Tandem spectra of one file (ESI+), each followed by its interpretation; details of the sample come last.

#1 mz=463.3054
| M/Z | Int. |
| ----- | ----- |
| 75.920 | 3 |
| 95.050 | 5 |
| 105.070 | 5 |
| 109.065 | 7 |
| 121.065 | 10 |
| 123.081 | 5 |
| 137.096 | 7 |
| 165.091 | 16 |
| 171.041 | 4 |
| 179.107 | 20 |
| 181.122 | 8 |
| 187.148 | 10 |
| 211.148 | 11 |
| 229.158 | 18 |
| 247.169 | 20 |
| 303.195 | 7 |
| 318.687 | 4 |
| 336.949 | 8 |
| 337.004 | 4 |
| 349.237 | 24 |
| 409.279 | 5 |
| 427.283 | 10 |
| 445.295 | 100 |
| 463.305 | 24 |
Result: The ion is C27H43O6+. Estimated probability 0.99. It comes off at 5.6 min.
Annotated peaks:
- 463.305: C27H43O6+ precursor
- 445.295: C27H41O5+ (H2O lost)
- 427.283: C27H39O4+ (2 H2O lost)
- 349.237: C21H33O4+
- 303.195: C19H27O3+
- 247.169: C16H23O2+
- 229.158: C16H21O+
- 211.148: C16H19+
- 187.148: C14H19+
- 181.122: C11H17O2+
- 179.107: C11H15O2+
- 165.091: C10H13O2+
- 137.096: C9H13O+
- 123.081: C8H11O+
- 121.065: C8H9O+
- 109.065: C7H9O+
- 105.070: C8H9+
- 95.050: C6H7O+

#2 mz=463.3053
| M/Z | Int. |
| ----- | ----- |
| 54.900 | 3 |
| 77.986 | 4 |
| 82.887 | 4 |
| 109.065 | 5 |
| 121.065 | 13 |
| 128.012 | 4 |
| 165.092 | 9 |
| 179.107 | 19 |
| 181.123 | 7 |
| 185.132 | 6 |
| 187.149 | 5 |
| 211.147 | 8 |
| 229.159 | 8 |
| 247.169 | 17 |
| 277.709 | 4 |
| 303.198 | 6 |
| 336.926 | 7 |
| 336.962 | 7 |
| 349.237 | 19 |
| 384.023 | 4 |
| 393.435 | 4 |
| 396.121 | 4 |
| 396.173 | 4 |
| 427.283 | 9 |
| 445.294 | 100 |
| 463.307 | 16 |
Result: The ion is C27H43O6+. Estimated probability 0.99. It comes off at 5.6 min.
Annotated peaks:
- 463.307: C27H43O6+ precursor
- 445.294: C27H41O5+ (H2O lost)
- 427.283: C27H39O4+ (2 H2O lost)
- 349.237: C21H33O4+
- 247.169: C16H23O2+
- 229.159: C16H21O+
- 211.147: C16H19+
- 187.149: C14H19+
- 185.132: C14H17+
- 181.123: C11H17O2+
- 179.107: C11H15O2+
- 165.092: C10H13O2+
- 121.065: C8H9O+
- 109.065: C7H9O+

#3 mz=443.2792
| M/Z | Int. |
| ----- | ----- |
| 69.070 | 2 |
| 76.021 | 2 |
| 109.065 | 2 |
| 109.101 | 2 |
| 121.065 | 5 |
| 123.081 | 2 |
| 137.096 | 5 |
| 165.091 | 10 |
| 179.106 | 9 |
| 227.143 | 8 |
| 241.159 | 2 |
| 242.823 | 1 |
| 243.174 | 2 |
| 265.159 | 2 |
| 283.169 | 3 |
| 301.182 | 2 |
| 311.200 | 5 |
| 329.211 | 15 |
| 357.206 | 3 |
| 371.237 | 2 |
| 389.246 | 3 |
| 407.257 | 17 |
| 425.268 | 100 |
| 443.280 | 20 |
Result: The ion is C27H39O5+. Estimated probability 1.00. It comes off at 5.6 min.
Annotated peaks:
- 443.280: C27H39O5+ precursor
- 425.268: C27H37O4+ (H2O lost)
- 407.257: C27H35O3+ (2 H2O lost)
- 329.211: C21H29O3+
- 311.200: C21H27O2+
- 227.143: C16H19O+
- 179.106: C11H15O2+
- 165.091: C10H13O2+
- 137.096: C9H13O+
- 121.065: C8H9O+

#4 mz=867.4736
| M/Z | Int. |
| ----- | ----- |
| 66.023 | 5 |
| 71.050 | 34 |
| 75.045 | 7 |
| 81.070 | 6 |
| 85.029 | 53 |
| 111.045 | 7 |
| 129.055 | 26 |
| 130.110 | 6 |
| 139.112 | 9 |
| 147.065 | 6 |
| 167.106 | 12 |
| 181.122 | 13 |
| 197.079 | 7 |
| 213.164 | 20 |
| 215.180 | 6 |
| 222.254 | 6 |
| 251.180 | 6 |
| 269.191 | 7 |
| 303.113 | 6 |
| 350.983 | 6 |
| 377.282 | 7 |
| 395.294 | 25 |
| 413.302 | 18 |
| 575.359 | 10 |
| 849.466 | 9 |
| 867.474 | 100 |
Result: The ion is C45H71O16+. Likely class: Steroids and steroid derivatives. Estimated probability 0.93. It comes off at 5.7 min.
Annotated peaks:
- 867.474: C45H71O16+ precursor
- 849.466: C45H69O15+ (H2O lost)
- 575.359: C33H51O8+
- 395.294: C27H39O2+
- 350.983: C10H7O14+
- 269.191: C19H25O+
- 251.180: C19H23+
- 215.180: C16H23+
- 213.164: C16H21+
- 181.122: C11H17O2+
- 167.106: C10H15O2+
- 147.065: C6H11O4+
- 139.112: C9H15O+
- 129.055: C6H9O3+
- 111.045: C6H7O2+
- 85.029: C4H5O2+
- 81.070: C6H9+
- 75.045: C3H7O2+
- 71.050: C4H7O+

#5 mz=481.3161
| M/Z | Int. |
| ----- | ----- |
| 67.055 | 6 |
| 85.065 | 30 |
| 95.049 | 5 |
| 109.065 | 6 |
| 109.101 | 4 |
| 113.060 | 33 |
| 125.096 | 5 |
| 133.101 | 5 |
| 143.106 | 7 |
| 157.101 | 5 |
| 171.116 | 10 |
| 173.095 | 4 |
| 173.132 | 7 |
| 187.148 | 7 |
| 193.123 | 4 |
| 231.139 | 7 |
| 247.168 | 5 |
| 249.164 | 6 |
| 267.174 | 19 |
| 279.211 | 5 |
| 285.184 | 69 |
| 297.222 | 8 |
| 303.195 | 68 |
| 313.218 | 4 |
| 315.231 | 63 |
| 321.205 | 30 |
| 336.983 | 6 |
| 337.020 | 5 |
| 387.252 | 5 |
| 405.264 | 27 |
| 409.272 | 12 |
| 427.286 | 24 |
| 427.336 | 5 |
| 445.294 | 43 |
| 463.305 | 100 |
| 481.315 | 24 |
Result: The ion is C27H45O7+. Likely class: Steroids and steroid derivatives. Estimated probability 1.00. It comes off at 5.8 min.
Annotated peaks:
- 481.315: C27H45O7+ precursor
- 463.305: C27H43O6+ (H2O lost)
- 445.294: C27H41O5+ (2 H2O lost)
- 427.286: C27H39O4+ (3 H2O lost)
- 409.272: C27H37O3+ (H8O4 lost)
- 405.264: C24H37O5+ (C3H8O2 lost)
- 387.252: C24H35O4+ (C3H10O3 lost)
- 321.205: C19H29O4+
- 315.231: C21H31O2+
- 303.195: C19H27O3+
- 249.164: C19H21+
- 247.168: C16H23O2+
- 231.139: C15H19O2+
- 187.148: C14H19+
- 173.132: C13H17+
- 171.116: C13H15+
- 157.101: C12H13+
- 143.106: C8H15O2+
- 133.101: C10H13+
- 125.096: C8H13O+
- 113.060: C6H9O2+
- 109.065: C7H9O+
- 95.049: C6H7O+
- 85.065: C5H9O+
- 67.055: C5H7+

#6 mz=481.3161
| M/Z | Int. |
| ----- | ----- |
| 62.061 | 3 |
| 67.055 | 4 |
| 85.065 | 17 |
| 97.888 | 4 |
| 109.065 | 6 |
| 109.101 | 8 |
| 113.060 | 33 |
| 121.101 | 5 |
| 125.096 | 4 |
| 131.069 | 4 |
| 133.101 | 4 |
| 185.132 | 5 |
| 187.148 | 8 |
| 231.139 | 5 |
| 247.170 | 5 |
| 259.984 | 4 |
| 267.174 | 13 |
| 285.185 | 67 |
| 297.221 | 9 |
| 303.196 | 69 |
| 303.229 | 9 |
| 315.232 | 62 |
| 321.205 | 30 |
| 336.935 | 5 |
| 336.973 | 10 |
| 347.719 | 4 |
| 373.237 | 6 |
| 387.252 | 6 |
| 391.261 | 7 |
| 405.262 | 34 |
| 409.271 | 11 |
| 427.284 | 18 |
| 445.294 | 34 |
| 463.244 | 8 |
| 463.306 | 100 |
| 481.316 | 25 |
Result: The ion is C27H45O7+. Likely class: Steroids and steroid derivatives. Estimated probability 1.00. It comes off at 5.8 min.
Annotated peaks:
- 481.316: C27H45O7+ precursor
- 463.306: C27H43O6+ (H2O lost)
- 445.294: C27H41O5+ (2 H2O lost)
- 427.284: C27H39O4+ (3 H2O lost)
- 405.262: C24H37O5+ (C3H8O2 lost)
- 387.252: C24H35O4+ (C3H10O3 lost)
- 321.205: C19H29O4+
- 315.232: C21H31O2+
- 303.196: C19H27O3+
- 247.170: C16H23O2+
- 231.139: C15H19O2+
- 187.148: C14H19+
- 185.132: C14H17+
- 133.101: C10H13+
- 131.069: C6H11O3+
- 125.096: C8H13O+
- 121.101: C9H13+
- 113.060: C6H9O2+
- 109.101: C8H13+
- 109.065: C7H9O+
- 85.065: C5H9O+

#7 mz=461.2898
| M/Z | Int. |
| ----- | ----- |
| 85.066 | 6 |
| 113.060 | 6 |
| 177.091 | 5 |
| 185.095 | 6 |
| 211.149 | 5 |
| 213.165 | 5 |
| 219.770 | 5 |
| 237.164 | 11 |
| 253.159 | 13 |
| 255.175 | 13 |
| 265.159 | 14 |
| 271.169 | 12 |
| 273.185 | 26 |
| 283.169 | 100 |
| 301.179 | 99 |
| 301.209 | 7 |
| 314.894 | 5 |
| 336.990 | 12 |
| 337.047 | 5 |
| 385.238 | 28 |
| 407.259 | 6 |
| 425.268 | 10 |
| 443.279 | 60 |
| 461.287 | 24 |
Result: The ion is C27H41O6+. Estimated probability 1.00. It comes off at 5.9 min.
Annotated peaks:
- 461.287: C27H41O6+ precursor
- 443.279: C27H39O5+ (H2O lost)
- 425.268: C27H37O4+ (2 H2O lost)
- 407.259: C27H35O3+ (3 H2O lost)
- 385.238: C24H33O4+ (C3H8O2 lost)
- 301.179: C19H25O3+
- 283.169: C19H23O2+
- 273.185: C18H25O2+
- 271.169: C18H23O2+
- 255.175: C18H23O+
- 253.159: C18H21O+
- 237.164: C18H21+
- 213.165: C16H21+
- 211.149: C16H19+
- 177.091: C11H13O2+
- 113.060: C6H9O2+
- 85.066: C5H9O+

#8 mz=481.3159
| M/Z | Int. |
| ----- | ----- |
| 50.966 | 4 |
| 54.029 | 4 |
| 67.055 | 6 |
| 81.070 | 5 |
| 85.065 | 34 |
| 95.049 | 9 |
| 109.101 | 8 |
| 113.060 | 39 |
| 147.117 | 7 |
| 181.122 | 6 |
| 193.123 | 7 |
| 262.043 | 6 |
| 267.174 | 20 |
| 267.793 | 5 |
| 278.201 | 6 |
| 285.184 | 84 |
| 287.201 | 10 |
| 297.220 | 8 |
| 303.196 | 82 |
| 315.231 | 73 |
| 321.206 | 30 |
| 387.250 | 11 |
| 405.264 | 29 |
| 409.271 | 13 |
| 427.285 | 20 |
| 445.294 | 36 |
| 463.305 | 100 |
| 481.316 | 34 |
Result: The ion is C27H45O7+. Likely class: Steroids and steroid derivatives. Estimated probability 1.00. It comes off at 5.9 min.
Annotated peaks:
- 481.316: C27H45O7+ precursor
- 463.305: C27H43O6+ (H2O lost)
- 445.294: C27H41O5+ (2 H2O lost)
- 427.285: C27H39O4+ (3 H2O lost)
- 405.264: C24H37O5+ (C3H8O2 lost)
- 321.206: C19H29O4+
- 315.231: C21H31O2+
- 303.196: C19H27O3+
- 287.201: C19H27O2+
- 193.123: C12H17O2+
- 181.122: C11H17O2+
- 147.117: C11H15+
- 113.060: C6H9O2+
- 109.101: C8H13+
- 95.049: C6H7O+
- 85.065: C5H9O+
- 81.070: C6H9+
- 67.055: C5H7+

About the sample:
Source: Campyloneurum phyllitidis
Mass spectrometer: Orbitrap Fusion
Material: stem
Setting: botanical garden, adult live plants
Project: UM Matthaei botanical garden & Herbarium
Keywords: Plant peptides
